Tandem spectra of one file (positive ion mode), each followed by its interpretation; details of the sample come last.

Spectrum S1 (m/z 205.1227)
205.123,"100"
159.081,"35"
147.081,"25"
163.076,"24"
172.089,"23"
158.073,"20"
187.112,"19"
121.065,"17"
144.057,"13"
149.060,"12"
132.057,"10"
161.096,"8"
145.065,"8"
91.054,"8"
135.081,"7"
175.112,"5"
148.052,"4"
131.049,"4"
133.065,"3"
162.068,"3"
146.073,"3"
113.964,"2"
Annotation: Composition C13H17O2+; not identified further. Possibly formed in the source. Confidence 1.00. Observed at 10.9 min.
Peak formulas, by exact mass: m/z 91.054 C7H7+; m/z 121.065 C8H9O+; m/z 131.049 C9H7O+; m/z 132.057 C9H8O+•; m/z 133.065 C9H9O+; m/z 135.081 C9H11O+; m/z 144.057 C10H8O+•; m/z 145.065 C10H9O+; m/z 147.081 C10H11O+; m/z 148.052 C9H8O2+•; m/z 149.060 C9H9O2+; m/z 158.073 C11H10O+•; m/z 159.081 C11H11O+; m/z 161.096 C11H13O+; m/z 163.076 C10H11O2+; m/z 172.089 C12H12O+•; m/z 175.112 C12H15O+; m/z 187.112 C13H15O+; m/z 205.123 C13H17O2+ (precursor)

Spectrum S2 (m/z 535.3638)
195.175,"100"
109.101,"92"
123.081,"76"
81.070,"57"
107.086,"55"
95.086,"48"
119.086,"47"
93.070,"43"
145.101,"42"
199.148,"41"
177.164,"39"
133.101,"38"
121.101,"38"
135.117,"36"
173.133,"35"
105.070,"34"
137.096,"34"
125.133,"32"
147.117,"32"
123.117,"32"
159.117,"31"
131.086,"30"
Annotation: Tentative composition C31H51O7+. Confidence 0.89. Observed at 10.9 min.
Peak formulas, by exact mass: m/z 81.070 C6H9+; m/z 93.070 C7H9+; m/z 95.086 C7H11+; m/z 105.070 C8H9+; m/z 107.086 C8H11+; m/z 109.101 C8H13+; m/z 119.086 C9H11+; m/z 121.101 C9H13+; m/z 123.081 C8H11O+; m/z 123.117 C9H15+; m/z 125.133 C9H17+; m/z 131.086 C10H11+; m/z 133.101 C10H13+; m/z 135.117 C10H15+; m/z 137.096 C9H13O+; m/z 145.101 C11H13+; m/z 147.117 C11H15+; m/z 159.117 C12H15+; m/z 173.133 C13H17+; m/z 177.164 C13H21+; m/z 195.175 C13H23O+; m/z 199.148 C15H19+

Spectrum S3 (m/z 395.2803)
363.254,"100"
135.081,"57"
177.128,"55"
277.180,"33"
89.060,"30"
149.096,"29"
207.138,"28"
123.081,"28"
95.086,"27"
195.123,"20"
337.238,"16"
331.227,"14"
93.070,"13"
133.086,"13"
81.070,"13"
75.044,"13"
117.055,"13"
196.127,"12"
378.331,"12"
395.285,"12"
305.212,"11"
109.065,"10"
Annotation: Composition C23H39O5+; not identified further. Confidence 0.97. Observed at 11.0 min.
Peak formulas, by exact mass: m/z 75.044 C3H7O2+; m/z 81.070 C6H9+; m/z 93.070 C7H9+; m/z 95.086 C7H11+; m/z 109.065 C7H9O+; m/z 117.055 C5H9O3+; m/z 123.081 C8H11O+; m/z 135.081 C9H11O+; m/z 149.096 C10H13O+; m/z 177.128 C12H17O+; m/z 195.123 C8H19O5+; m/z 207.138 C13H19O2+; m/z 277.180 C17H25O3+; m/z 305.212 C19H29O3+; m/z 331.227 C21H31O3+; m/z 337.238 C20H33O4+; m/z 363.254 C22H35O4+

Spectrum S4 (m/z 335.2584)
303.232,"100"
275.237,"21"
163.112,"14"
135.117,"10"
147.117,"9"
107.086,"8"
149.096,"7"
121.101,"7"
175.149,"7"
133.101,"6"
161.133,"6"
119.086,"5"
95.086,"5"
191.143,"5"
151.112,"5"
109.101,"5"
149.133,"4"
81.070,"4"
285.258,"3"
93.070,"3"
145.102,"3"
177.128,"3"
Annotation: Ion C21H35O3+, likely [M+H]+ of C21H34O3; structure open. Confidence 0.90. Observed at 11.0 min.
Peak formulas, by exact mass: m/z 81.070 C6H9+; m/z 95.086 C7H11+; m/z 107.086 C8H11+; m/z 109.101 C8H13+; m/z 119.086 C9H11+; m/z 121.101 C9H13+; m/z 133.101 C10H13+; m/z 135.117 C10H15+; m/z 147.117 C11H15+; m/z 149.096 C10H13O+; m/z 149.133 C11H17+; m/z 151.112 C10H15O+; m/z 161.133 C12H17+; m/z 163.112 C11H15O+; m/z 175.149 C13H19+; m/z 191.143 C13H19O+; m/z 275.237 C19H31O+; m/z 303.232 C20H31O2+

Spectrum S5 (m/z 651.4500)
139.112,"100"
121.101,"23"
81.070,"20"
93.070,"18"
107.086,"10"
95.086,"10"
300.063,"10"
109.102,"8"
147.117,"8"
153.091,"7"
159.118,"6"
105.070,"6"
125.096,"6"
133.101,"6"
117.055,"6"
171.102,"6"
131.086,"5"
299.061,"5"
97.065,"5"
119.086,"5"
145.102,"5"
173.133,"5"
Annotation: C37H63O9+ fits the precursor and fragments; [M+H]+ of C37H62O9. Structure not assigned. Observed at 11.1 min.
Peak formulas, by exact mass: m/z 81.070 C6H9+; m/z 93.070 C7H9+; m/z 95.086 C7H11+; m/z 97.065 C6H9O+; m/z 105.070 C8H9+; m/z 107.086 C8H11+; m/z 109.102 C8H13+; m/z 117.055 C5H9O3+; m/z 119.086 C9H11+; m/z 121.101 C9H13+; m/z 125.096 C8H13O+; m/z 131.086 C10H11+; m/z 133.101 C10H13+; m/z 139.112 C9H15O+; m/z 145.102 C11H13+; m/z 147.117 C11H15+; m/z 153.091 C9H13O2+; m/z 159.118 C12H15+; m/z 171.102 C9H15O3+; m/z 173.133 C13H17+

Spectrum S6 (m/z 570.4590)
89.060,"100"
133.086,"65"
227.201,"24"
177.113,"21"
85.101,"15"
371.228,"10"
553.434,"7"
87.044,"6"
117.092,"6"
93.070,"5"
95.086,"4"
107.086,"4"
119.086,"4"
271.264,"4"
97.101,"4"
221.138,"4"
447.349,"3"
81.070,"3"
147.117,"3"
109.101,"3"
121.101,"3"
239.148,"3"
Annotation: Ion C29H64NO9+, likely [M+NH4]+ of C29H60O9; structure open. Likely class: Organooxygen compounds. Confidence 0.96. Observed at 11.1 min.
Ranked candidates for C29H60O9 [M+NH4]+: CCCCCCCCCCCCCOCCOCCOCCOCCOCCOCCOCCOCCO (0.30); CC(C)CCCCCCCCCCOCCOCCOCCOCCOCCOCCOCCOCCO (0.07); not listed (0.63)
Peak formulas, by exact mass: m/z 85.101 C6H13+; m/z 87.044 C4H7O2+; m/z 89.060 C4H9O2+; m/z 93.070 C7H9+; m/z 95.086 C7H11+; m/z 107.086 C8H11+; m/z 117.092 C6H13O2+; m/z 119.086 C9H11+; m/z 133.086 C6H13O3+; m/z 177.113 C8H17O4+; m/z 227.201 C14H27O2+; m/z 271.264 C17H35O2+; m/z 371.228 C16H35O9+; m/z 553.434 C29H61O9+

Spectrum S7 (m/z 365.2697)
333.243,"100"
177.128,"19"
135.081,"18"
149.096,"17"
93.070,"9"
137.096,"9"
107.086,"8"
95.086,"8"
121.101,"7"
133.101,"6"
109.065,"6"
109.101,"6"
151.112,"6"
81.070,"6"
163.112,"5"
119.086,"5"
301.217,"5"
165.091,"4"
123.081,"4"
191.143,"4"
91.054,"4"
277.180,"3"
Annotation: Composition C22H37O4+; not identified further. Confidence 1.00. Observed at 11.1 min.
Peak formulas, by exact mass: m/z 81.070 C6H9+; m/z 93.070 C7H9+; m/z 95.086 C7H11+; m/z 107.086 C8H11+; m/z 109.065 C7H9O+; m/z 109.101 C8H13+; m/z 119.086 C9H11+; m/z 121.101 C9H13+; m/z 133.101 C10H13+; m/z 135.081 C9H11O+; m/z 137.096 C9H13O+; m/z 149.096 C10H13O+; m/z 151.112 C10H15O+; m/z 163.112 C11H15O+; m/z 165.091 C10H13O2+; m/z 177.128 C12H17O+; m/z 301.217 C20H29O2+; m/z 333.243 C21H33O3+

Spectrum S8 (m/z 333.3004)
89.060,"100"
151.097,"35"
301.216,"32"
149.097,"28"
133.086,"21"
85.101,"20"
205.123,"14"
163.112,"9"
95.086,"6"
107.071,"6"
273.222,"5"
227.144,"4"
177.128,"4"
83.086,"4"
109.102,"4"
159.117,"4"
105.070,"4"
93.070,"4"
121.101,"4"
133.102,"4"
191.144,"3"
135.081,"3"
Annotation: Ion C19H41O4+, likely [M+H]+ of C19H40O4; structure open. Likely class: Organooxygen compounds. Confidence 0.94. Observed at 11.1 min.
Ranked candidates for C19H40O4 [M+H]+: 2-[2-(2-tridecoxyethoxy)ethoxy]ethanol, CCCCCCCCCCCCCOCCOCCOCCO (0.51); not listed (0.49)
Peak formulas, by exact mass: m/z 83.086 C6H11+; m/z 85.101 C6H13+; m/z 95.086 C7H11+; m/z 107.071 C4H11O3+; m/z 151.097 C6H15O4+

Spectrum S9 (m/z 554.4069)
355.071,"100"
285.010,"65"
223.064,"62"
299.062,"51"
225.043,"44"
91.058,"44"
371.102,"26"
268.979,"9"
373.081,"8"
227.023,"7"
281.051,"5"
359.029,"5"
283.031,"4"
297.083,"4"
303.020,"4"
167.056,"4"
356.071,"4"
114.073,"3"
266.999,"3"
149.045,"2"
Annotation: Unassigned. Observed at 11.2 min.

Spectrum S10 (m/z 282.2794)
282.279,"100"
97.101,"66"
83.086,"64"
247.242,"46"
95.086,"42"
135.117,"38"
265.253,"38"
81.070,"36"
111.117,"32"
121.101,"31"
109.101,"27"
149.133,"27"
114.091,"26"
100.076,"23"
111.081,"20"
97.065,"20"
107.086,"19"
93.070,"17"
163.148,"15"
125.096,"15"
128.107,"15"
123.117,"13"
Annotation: Composition C18H36NO+; not identified further. Likely class: Fatty Acyls. Confidence 1.00. Observed at 11.2 min.
Peak formulas, by exact mass: m/z 81.070 C6H9+; m/z 83.086 C6H11+; m/z 93.070 C7H9+; m/z 95.086 C7H11+; m/z 97.065 C6H9O+; m/z 97.101 C7H13+; m/z 100.076 C5H10NO+; m/z 107.086 C8H11+; m/z 109.101 C8H13+; m/z 111.081 C7H11O+; m/z 111.117 C8H15+; m/z 114.091 C6H12NO+; m/z 121.101 C9H13+; m/z 123.117 C9H15+; m/z 125.096 C8H13O+; m/z 128.107 C7H14NO+; m/z 135.117 C10H15+; m/z 149.133 C11H17+; m/z 247.242 C18H31+; m/z 265.253 C18H33O+; m/z 282.279 C18H36NO+ (precursor)

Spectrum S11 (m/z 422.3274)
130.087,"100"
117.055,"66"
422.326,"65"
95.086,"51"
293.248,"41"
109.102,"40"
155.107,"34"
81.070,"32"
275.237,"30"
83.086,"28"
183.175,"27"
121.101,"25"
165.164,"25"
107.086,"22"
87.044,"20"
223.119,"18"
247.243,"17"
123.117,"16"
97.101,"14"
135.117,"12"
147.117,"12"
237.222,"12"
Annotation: Tentative composition C25H44NO4+. Confidence 0.82. Observed at 11.2 min.
Peak formulas, by exact mass: m/z 81.070 C6H9+; m/z 83.086 C6H11+; m/z 87.044 C4H7O2+; m/z 95.086 C7H11+; m/z 97.101 C7H13+; m/z 107.086 C8H11+; m/z 109.102 C8H13+; m/z 117.055 C5H9O3+; m/z 121.101 C9H13+; m/z 123.117 C9H15+; m/z 130.087 C6H12NO2+; m/z 135.117 C10H15+; m/z 147.117 C11H15+; m/z 155.107 C9H15O2+; m/z 165.164 C12H21+; m/z 183.175 C12H23O+; m/z 237.222 C16H29O+; m/z 247.243 C18H31+; m/z 275.237 C19H31O+; m/z 293.248 C19H33O2+; m/z 422.326 C25H44NO4+ (precursor)

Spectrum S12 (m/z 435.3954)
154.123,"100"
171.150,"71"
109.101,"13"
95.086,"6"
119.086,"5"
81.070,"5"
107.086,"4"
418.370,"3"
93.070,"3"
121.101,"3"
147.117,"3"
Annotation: Composition C27H51N2O2+; not identified further. Confidence 1.00. Observed at 11.3 min.
Peak formulas, by exact mass: m/z 81.070 C6H9+; m/z 95.086 C7H11+; m/z 107.086 C8H11+; m/z 109.101 C8H13+; m/z 119.086 C9H11+; m/z 154.123 C9H16NO+; m/z 171.150 C9H19N2O+

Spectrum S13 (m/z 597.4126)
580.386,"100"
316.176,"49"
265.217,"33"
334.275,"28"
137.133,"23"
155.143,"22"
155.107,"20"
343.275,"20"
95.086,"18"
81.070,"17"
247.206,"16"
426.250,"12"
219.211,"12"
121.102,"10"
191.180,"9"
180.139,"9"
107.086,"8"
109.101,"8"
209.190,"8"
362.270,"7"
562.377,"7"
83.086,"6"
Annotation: Ion C32H57N2O8+, likely [M+NH4]+ of C32H53NO8; structure open. Confidence 0.90. Observed at 11.3 min.
Peak formulas, by exact mass: m/z 81.070 C6H9+; m/z 83.086 C6H11+; m/z 95.086 C7H11+; m/z 107.086 C8H11+; m/z 109.101 C8H13+; m/z 121.102 C9H13+; m/z 137.133 C10H17+; m/z 155.107 C9H15O2+; m/z 155.143 C10H19O+; m/z 180.139 C11H18NO+; m/z 191.180 C14H23+; m/z 209.190 C14H25O+; m/z 219.211 C16H27+; m/z 247.206 C17H27O+; m/z 265.217 C17H29O2+; m/z 316.176 C15H26NO6+; m/z 334.275 C21H36NO2+; m/z 343.275 C22H35N2O+; m/z 362.270 C22H36NO3+; m/z 426.250 C22H36NO7+; m/z 580.386 C32H54NO8+

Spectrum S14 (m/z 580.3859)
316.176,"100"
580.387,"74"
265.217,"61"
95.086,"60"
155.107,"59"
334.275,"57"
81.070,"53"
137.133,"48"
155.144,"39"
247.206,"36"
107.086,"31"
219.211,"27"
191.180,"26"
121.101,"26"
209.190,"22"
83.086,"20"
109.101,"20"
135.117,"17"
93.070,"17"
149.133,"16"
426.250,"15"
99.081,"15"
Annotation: Composition C32H54NO8+; not identified further. Confidence 0.99. Observed at 11.3 min.
Peak formulas, by exact mass: m/z 81.070 C6H9+; m/z 83.086 C6H11+; m/z 93.070 C7H9+; m/z 95.086 C7H11+; m/z 99.081 C6H11O+; m/z 107.086 C8H11+; m/z 109.101 C8H13+; m/z 121.101 C9H13+; m/z 135.117 C10H15+; m/z 137.133 C10H17+; m/z 149.133 C11H17+; m/z 155.107 C9H15O2+; m/z 155.144 C10H19O+; m/z 191.180 C14H23+; m/z 209.190 C14H25O+; m/z 219.211 C16H27+; m/z 247.206 C17H27O+; m/z 265.217 C17H29O2+; m/z 316.176 C15H26NO6+; m/z 334.275 C21H36NO2+; m/z 426.250 C22H36NO7+; m/z 580.387 C32H54NO8+ (precursor)

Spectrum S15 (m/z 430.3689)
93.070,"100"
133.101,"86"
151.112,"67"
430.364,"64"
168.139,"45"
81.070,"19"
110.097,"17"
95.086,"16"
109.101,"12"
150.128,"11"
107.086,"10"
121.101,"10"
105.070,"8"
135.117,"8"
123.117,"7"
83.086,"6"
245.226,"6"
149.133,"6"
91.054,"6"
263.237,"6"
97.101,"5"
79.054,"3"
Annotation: Unknown. Observed at 11.5 min.

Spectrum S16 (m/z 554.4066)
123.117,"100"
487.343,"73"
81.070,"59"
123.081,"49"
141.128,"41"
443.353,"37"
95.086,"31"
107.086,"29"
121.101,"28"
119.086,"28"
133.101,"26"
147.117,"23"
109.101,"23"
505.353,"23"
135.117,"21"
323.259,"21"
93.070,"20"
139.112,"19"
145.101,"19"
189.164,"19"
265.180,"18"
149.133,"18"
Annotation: Tentative composition C31H56NO7+. Confidence 0.82. Observed at 11.5 min.
Peak formulas, by exact mass: m/z 81.070 C6H9+; m/z 93.070 C7H9+; m/z 95.086 C7H11+; m/z 107.086 C8H11+; m/z 109.101 C8H13+; m/z 119.086 C9H11+; m/z 121.101 C9H13+; m/z 123.081 C8H11O+; m/z 123.117 C9H15+; m/z 133.101 C10H13+; m/z 135.117 C10H15+; m/z 139.112 C9H15O+; m/z 141.128 C9H17O+; m/z 145.101 C11H13+; m/z 147.117 C11H15+; m/z 149.133 C11H17+; m/z 189.164 C14H21+; m/z 265.180 C16H25O3+; m/z 323.259 C20H35O3+; m/z 443.353 C29H47O3+; m/z 487.343 C30H47O5+; m/z 505.353 C30H49O6+

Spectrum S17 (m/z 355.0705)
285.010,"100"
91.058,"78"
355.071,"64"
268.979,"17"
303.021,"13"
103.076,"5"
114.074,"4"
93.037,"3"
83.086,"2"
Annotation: No annotation. Observed at 11.5 min.

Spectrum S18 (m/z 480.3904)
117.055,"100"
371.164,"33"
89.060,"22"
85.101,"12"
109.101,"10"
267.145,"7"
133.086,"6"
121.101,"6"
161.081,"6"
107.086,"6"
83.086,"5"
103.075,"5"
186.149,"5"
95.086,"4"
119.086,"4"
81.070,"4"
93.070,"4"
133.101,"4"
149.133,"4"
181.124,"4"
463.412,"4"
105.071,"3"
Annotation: Ion C25H54NO7+, likely [M+NH4]+ of C25H50O7; structure open. Likely class: Carboxylic acids and derivatives. Confidence 0.95. Observed at 11.5 min.
Ranked candidates for C25H50O7 [M+NH4]+: CCCCCCCCCCCCCCOCCOCCOCCOCCOCC(=O)OC (in silico) (0.14); not listed (0.86)
Peak formulas, by exact mass: m/z 81.070 C6H9+; m/z 83.086 C6H11+; m/z 85.101 C6H13+; m/z 93.070 C7H9+; m/z 95.086 C7H11+; m/z 103.075 C5H11O2+; m/z 107.086 C8H11+; m/z 109.101 C8H13+; m/z 117.055 C5H9O3+; m/z 119.086 C9H11+; m/z 121.101 C9H13+; m/z 133.101 C10H13+; m/z 161.081 C7H13O4+; m/z 186.149 C10H20NO2+; m/z 267.145 C11H23O7+

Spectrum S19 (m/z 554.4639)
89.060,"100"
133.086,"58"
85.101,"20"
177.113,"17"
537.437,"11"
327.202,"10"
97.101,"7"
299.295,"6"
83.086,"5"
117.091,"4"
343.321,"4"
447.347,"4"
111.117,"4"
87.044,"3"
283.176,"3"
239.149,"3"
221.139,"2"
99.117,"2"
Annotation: Level 3: related to the [M+NH4]+ ion of Polidocanol, CCCCCCCCCCCCOCCOCCOCCOCCOCCOCCOCCOCCOCCO, with -CH2O2 (-46.0055 Da). Ion C29H64NO8+, neutral C29H60O8. The link is tentative. Observed at 11.5 min.
Peak formulas, by exact mass: m/z 83.086 C6H11+; m/z 85.101 C6H13+; m/z 87.044 C4H7O2+; m/z 97.101 C7H13+; m/z 99.117 C7H15+; m/z 111.117 C8H15+; m/z 117.091 C6H13O2+; m/z 239.149 C10H23O6+; m/z 283.176 C12H27O7+; m/z 327.202 C14H31O8+; m/z 537.437 C29H61O8+

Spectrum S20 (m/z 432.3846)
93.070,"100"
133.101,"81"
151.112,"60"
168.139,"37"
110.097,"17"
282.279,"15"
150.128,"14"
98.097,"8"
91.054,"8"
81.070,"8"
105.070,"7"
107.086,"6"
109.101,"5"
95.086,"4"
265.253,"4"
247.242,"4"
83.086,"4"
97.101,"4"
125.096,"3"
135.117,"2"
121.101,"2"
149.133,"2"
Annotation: Ion C28H50NO2+, likely [M+H]+ of C28H49NO2; structure open. Confidence 0.77. Observed at 11.7 min.
Peak formulas, by exact mass: m/z 81.070 C6H9+; m/z 91.054 C7H7+; m/z 93.070 C7H9+; m/z 95.086 C7H11+; m/z 98.097 C6H12N+; m/z 105.070 C8H9+; m/z 107.086 C8H11+; m/z 109.101 C8H13+; m/z 110.097 C7H12N+; m/z 133.101 C10H13+; m/z 150.128 C10H16N+; m/z 151.112 C10H15O+; m/z 168.139 C10H18NO+; m/z 265.253 C18H33O+; m/z 282.279 C18H36NO+

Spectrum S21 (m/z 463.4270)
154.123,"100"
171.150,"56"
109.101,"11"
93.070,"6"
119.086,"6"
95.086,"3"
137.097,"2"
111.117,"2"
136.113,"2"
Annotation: Composition C29H55N2O2+; not identified further. Confidence 0.99. Observed at 11.7 min.
Peak formulas, by exact mass: m/z 93.070 C7H9+; m/z 109.101 C8H13+; m/z 119.086 C9H11+; m/z 154.123 C9H16NO+; m/z 171.150 C9H19N2O+

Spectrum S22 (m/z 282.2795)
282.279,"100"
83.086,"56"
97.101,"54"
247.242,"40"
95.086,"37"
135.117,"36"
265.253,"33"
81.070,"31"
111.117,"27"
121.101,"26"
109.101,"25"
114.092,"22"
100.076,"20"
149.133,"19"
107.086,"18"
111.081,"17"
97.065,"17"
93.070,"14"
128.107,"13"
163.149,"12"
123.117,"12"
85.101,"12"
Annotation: Composition C18H36NO+; not identified further. Likely class: Fatty Acyls. Confidence 1.00. Observed at 11.7 min.
Peak formulas, by exact mass: m/z 81.070 C6H9+; m/z 83.086 C6H11+; m/z 85.101 C6H13+; m/z 93.070 C7H9+; m/z 95.086 C7H11+; m/z 97.065 C6H9O+; m/z 97.101 C7H13+; m/z 100.076 C5H10NO+; m/z 107.086 C8H11+; m/z 109.101 C8H13+; m/z 111.081 C7H11O+; m/z 111.117 C8H15+; m/z 114.092 C6H12NO+; m/z 121.101 C9H13+; m/z 123.117 C9H15+; m/z 128.107 C7H14NO+; m/z 135.117 C10H15+; m/z 149.133 C11H17+; m/z 247.242 C18H31+; m/z 265.253 C18H33O+; m/z 282.279 C18H36NO+ (precursor)

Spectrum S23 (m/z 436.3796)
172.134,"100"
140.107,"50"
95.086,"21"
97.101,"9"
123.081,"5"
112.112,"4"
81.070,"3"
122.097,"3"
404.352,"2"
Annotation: Ion C27H50NO3+, likely [M+H]+ of C27H49NO3; structure open. Confidence 0.97. Observed at 11.8 min.
Peak formulas, by exact mass: m/z 95.086 C7H11+; m/z 97.101 C7H13+; m/z 123.081 C8H11O+; m/z 140.107 C8H14NO+; m/z 172.134 C9H18NO2+

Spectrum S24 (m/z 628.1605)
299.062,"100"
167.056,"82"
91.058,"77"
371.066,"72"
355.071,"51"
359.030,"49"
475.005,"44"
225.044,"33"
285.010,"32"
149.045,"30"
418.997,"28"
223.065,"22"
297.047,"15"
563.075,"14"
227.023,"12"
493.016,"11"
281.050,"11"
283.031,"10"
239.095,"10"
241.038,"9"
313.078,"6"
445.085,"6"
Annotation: No confident match or formula. Observed at 11.8 min.

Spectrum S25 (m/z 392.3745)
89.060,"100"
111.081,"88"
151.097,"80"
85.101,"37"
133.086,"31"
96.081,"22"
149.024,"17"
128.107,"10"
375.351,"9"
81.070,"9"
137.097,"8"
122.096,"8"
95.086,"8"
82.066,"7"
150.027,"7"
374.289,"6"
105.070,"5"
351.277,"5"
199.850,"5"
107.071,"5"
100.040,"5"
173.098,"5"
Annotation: Composition C22H50NO4+; not identified further. Likely class: Organooxygen compounds. Confidence 1.00. Observed at 11.9 min.
Peak formulas, by exact mass: m/z 81.070 C6H9+; m/z 85.101 C6H13+; m/z 95.086 C7H11+; m/z 105.070 C8H9+; m/z 107.071 C4H11O3+; m/z 111.081 C7H11O+; m/z 137.097 C9H13O+; m/z 151.097 C6H15O4+

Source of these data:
Source given for the study: environmental samples
Mass spectrometer: Q Exactive
Sample: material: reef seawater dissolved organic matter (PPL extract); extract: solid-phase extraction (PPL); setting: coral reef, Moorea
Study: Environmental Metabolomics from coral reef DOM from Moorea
